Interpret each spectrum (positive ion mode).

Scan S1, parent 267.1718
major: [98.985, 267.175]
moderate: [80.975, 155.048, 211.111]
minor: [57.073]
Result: Ion formula C12H28O4P+; adduct and structure open. May be an in-source fragment. RT 1.2 min.
Peaks: 267.175 = C12H28O4P+ (precursor); 211.111 = C8H20O4P+ (C4H8 lost); 155.048 = C4H12O4P+ (C8H16 lost); 98.985 = H4O4P+ (C12H24 lost)

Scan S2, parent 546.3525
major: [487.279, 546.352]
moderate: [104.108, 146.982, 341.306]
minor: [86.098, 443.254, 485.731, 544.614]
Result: C26H54NO7P, seen as [M+Na]+: LPC 18:0. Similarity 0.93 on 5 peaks. RT 2.4 min.
Peaks: 546.352 = C26H54NNaO7P+ (precursor); 487.279 = C23H45NaO7P+ (C3H9N lost); 443.254 = C21H41NaO6P+ (C5H13NO lost); 341.306 = C21H41O3+; 146.982 = C2H5NaO4P+; 104.108 = C5H14NO+

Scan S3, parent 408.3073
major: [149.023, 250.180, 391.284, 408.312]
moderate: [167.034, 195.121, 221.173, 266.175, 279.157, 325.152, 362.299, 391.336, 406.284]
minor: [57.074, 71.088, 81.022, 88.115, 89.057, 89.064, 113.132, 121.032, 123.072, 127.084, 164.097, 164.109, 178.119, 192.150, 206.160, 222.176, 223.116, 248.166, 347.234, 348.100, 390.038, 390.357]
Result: Ion formula C24H42NO4+; adduct and structure open. Class: Benzene and substituted derivatives. RT 3.0 min.
Peaks: 408.312 = C24H42NO4+ (precursor); 391.284 = C24H39O4+ (NH3 lost); 266.175 = C15H24NO3+ (C9H18O lost); 250.180 = C15H24NO2+ (C9H18O2 lost); 167.034 = C8H7O4+; 149.023 = C8H5O3+

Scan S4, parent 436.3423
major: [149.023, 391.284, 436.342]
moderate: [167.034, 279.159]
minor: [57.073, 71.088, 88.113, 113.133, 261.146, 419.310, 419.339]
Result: Ion C26H46NO4+, likely [M+NH4]+ of C26H42O4; structure open. RT 3.4 min.
Peaks: 436.342 = C26H46NO4+ (precursor); 391.284 = C24H39O4+ (C2H7N lost); 279.159 = C16H23O4+ (C10H23N lost); 167.034 = C8H7O4+; 149.023 = C8H5O3+

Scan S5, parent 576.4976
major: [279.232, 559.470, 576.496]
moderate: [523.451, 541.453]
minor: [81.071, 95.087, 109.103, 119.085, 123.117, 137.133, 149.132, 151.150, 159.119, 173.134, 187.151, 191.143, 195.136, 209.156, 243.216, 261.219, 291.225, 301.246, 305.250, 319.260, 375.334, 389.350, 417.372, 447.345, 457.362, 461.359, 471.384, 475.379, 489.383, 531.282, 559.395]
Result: Ion C36H66NO4+, likely [M+NH4]+ of C36H62O4; structure open. RT 4.0 min.
Peaks: 576.496 = C36H66NO4+ (precursor); 559.470 = C36H63O4+ (NH3 lost); 523.451 = C36H59O2+ (2 H2O + NH3 lost); 447.345 = C28H47O4+ (C8H19N lost); 279.232 = C18H31O2+

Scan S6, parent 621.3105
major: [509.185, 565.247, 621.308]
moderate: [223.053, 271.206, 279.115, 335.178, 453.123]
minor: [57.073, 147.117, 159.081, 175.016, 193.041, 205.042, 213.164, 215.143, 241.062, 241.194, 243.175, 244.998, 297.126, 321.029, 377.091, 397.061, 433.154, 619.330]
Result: Ion C33H51O7P2+, likely [M+H]+ of C33H50O7P2; structure open. RT 4.6 min.
Peaks: 621.308 = C33H51O7P2+ (precursor); 565.247 = C29H43O7P2+ (C4H8 lost); 509.185 = C25H35O7P2+ (C8H16 lost); 453.123 = C21H27O7P2+ (C12H24 lost); 433.154 = C19H31O7P2+ (C14H20 lost); 397.061 = C17H19O7P2+; 279.115 = C15H20O3P+; 271.206 = C19H27O+; 223.053 = C11H12O3P+; 215.143 = C15H19O+
Chance of each structure for C33H50O7P2 [M+H]+: CC(C)(C)c1ccc(OP2OCC3(CO2)COP(=O)(Oc2ccc(C(C)(C)C)cc2C(C)(C)C)OC3)c(C(C)(C)C)c1: 0.30; CC(C)(C)c1ccc(OP2(=O)OCC3(CO2)COP(=O)(c2ccc(C(C)(C)C)cc2C(C)(C)C)OC3)c(C(C)(C)C)c1 (in silico): 0.04; none of these: 0.66

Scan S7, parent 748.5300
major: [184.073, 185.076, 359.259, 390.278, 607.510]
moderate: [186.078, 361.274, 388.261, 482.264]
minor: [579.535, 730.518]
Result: Ion formula C43H75NO7P+; adduct and structure open. Class: Glycerophospholipids. RT 6.3 min.
Peaks: 730.518 = C43H73NO6P+ (H2O lost); 607.510 = C41H67O3+ (C2H8NO4P lost); 388.261 = C20H39NO4P+; 361.274 = C23H37O3+; 359.259 = C23H35O3+; 184.073 = C5H15NO4P+

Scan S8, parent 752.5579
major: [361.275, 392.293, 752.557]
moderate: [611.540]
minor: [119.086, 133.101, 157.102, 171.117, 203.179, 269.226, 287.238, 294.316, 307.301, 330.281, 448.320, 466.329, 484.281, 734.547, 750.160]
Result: Lipid PE O-38:5 (C43H78NO7P, [M+H]+); chains and positions are not fixed. RT 7.3 min.
Peaks: 752.557 = C43H79NO7P+ (precursor); 734.547 = C43H77NO6P+ (H2O lost); 611.540 = C41H71O3+ (C2H8NO4P lost); 484.281 = C25H43NO6P+; 361.275 = C23H37O3+; 307.301 = C21H39O+; 294.316 = C20H40N+; 203.179 = C15H23+

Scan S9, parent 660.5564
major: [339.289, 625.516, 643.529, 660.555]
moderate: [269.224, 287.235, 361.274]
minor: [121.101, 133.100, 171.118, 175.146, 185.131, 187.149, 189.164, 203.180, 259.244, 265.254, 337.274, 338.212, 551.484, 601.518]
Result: Level 3: DG 18:1_20:4 | C41H70O5 | [M+NH4]+. RT 7.6 min.
Peaks: 660.555 = C41H74NO5+ (precursor); 643.529 = C41H71O5+ (NH3 lost); 625.516 = C41H69O4+ (H2O + NH3 lost); 361.274 = C23H37O3+; 339.289 = C21H39O3+; 203.180 = C15H23+

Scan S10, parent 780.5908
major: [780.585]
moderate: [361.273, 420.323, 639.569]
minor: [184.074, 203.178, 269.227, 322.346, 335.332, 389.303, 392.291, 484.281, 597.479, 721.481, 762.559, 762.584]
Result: Level 3: C45H82NO7P | [M+H]+ | PE O-40:5 or isomer. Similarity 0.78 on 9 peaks. RT 7.8 min.
Peaks: 780.585 = C45H83NO7P+ (precursor); 639.569 = C43H75O3+ (C2H8NO4P lost); 484.281 = C25H43NO6P+; 420.323 = C22H47NO4P+; 361.273 = C23H37O3+; 335.332 = C23H43O+; 322.346 = C22H44N+; 269.227 = C20H29+; 184.074 = C5H15NO4P+

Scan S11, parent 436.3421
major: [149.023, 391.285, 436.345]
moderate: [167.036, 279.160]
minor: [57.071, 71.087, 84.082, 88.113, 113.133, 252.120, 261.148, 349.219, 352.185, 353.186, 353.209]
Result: Ion C26H46NO4+, likely [M+NH4]+ of C26H42O4; structure open. RT 8.0 min.
Peaks: 436.345 = C26H46NO4+ (precursor); 391.285 = C24H39O4+ (C2H7N lost); 279.160 = C16H23O4+ (C10H23N lost); 149.023 = C8H5O3+

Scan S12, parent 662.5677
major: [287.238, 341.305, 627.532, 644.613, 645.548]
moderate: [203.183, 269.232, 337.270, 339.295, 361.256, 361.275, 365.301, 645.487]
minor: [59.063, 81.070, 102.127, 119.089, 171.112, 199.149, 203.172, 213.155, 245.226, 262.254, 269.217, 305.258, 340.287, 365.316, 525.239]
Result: Lipid: DG 18:0_20:4 (C41H72O5, [M+NH4]+). RT 8.1 min.
Peaks: 645.548 = C41H73O5+ (NH3 lost); 627.532 = C41H71O4+ (H2O + NH3 lost); 361.275 = C23H37O3+; 341.305 = C21H41O3+; 287.238 = C20H31O+

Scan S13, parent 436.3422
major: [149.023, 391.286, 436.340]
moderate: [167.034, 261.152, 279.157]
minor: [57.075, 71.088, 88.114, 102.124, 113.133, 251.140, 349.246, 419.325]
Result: Ion C26H46NO4+, likely [M+NH4]+ of C26H42O4; structure open. Class: Benzene and substituted derivatives. RT 8.3 min.
Peaks: 436.340 = C26H46NO4+ (precursor); 391.286 = C24H39O4+ (C2H7N lost); 167.034 = C8H7O4+; 149.023 = C8H5O3+; 113.133 = C8H17+

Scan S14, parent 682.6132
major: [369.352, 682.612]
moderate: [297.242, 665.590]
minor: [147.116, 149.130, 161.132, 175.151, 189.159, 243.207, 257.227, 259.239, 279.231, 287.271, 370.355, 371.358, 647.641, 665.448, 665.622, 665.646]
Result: Lipid CE 18:2;O (C45H76O3, [M+NH4]+); chains and positions are not fixed. RT 9.6 min.
Peaks: 682.612 = C45H80NO3+ (precursor); 665.590 = C45H77O3+ (NH3 lost); 369.352 = C27H45+; 297.242 = C18H33O3+

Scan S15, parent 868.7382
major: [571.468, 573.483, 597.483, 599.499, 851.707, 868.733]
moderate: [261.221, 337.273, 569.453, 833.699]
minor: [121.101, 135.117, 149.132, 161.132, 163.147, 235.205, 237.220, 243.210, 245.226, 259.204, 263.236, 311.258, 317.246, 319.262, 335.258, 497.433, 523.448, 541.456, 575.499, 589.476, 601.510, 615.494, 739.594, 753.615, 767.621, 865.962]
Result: The ion is best explained as C55H98NO6+. RT 9.7 min.
Peaks: 868.733 = C55H98NO6+ (precursor); 833.699 = C55H93O5+ (H2O + NH3 lost); 337.273 = C21H37O3+; 317.246 = C21H33O2+; 311.258 = C19H35O3+; 263.236 = C18H31O+; 261.221 = C18H29O+

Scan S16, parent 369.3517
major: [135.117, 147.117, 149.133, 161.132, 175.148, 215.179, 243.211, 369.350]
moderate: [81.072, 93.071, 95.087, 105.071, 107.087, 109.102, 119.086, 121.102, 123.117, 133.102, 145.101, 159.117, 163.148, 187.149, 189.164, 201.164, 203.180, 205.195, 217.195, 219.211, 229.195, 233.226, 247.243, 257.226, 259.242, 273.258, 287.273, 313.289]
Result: Ion formula C27H45+; adduct and structure open. Class: Steroids and steroid derivatives. RT 10.7 min.
Peaks: 369.350 = C27H45+ (precursor); 313.289 = C23H37+ (C4H8 lost); 287.273 = C21H35+ (C6H10 lost); 273.258 = C20H33+ (C7H12 lost); 259.242 = C19H31+ (C8H14 lost); 257.226 = C19H29+ (C8H16 lost); 247.243 = C18H31+ (C9H14 lost); 243.211 = C18H27+ (C9H18 lost); 233.226 = C17H29+ (C10H16 lost); 229.195 = C17H25+ (C10H20 lost); 219.211 = C16H27+ (C11H18 lost); 217.195 = C16H25+ (C11H20 lost); 215.179 = C16H23+ (C11H22 lost); 205.195 = C15H25+ (C12H20 lost); 203.180 = C15H23+ (C12H22 lost); 201.164 = C15H21+ (C12H24 lost); 189.164 = C14H21+ (C13H24 lost); 187.149 = C14H19+ (C13H26 lost); 175.148 = C13H19+ (C14H26 lost); 163.148 = C12H19+; 161.132 = C12H17+; 159.117 = C12H15+; 149.133 = C11H17+; 147.117 = C11H15+; 145.101 = C11H13+; 135.117 = C10H15+; 133.102 = C10H13+; 123.117 = C9H15+; 121.102 = C9H13+; 119.086 = C9H11+; 109.102 = C8H13+; 107.087 = C8H11+; 105.071 = C8H9+

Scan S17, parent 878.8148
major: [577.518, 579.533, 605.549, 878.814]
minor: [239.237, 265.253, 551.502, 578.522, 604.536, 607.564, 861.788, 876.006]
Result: Lipid: TG 52:1 (C55H104O6, [M+NH4]+). RT 10.8 min.
Peaks: 878.814 = C55H108NO6+ (precursor); 605.549 = C39H73O4+; 579.533 = C37H71O4+; 577.518 = C37H69O4+

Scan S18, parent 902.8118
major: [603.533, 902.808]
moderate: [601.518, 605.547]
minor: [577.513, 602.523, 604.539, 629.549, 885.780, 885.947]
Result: Lipid: TG 54:3 (C57H104O6, [M+NH4]+). RT 12.2 min.
Peaks: 902.808 = C57H108NO6+ (precursor); 629.549 = C41H73O4+; 603.533 = C39H71O4+; 601.518 = C39H69O4+

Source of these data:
Organism or sample type: Homo sapiens
Method: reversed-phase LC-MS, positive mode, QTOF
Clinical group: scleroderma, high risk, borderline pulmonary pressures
Treatment: rest
Material: plasma
Title: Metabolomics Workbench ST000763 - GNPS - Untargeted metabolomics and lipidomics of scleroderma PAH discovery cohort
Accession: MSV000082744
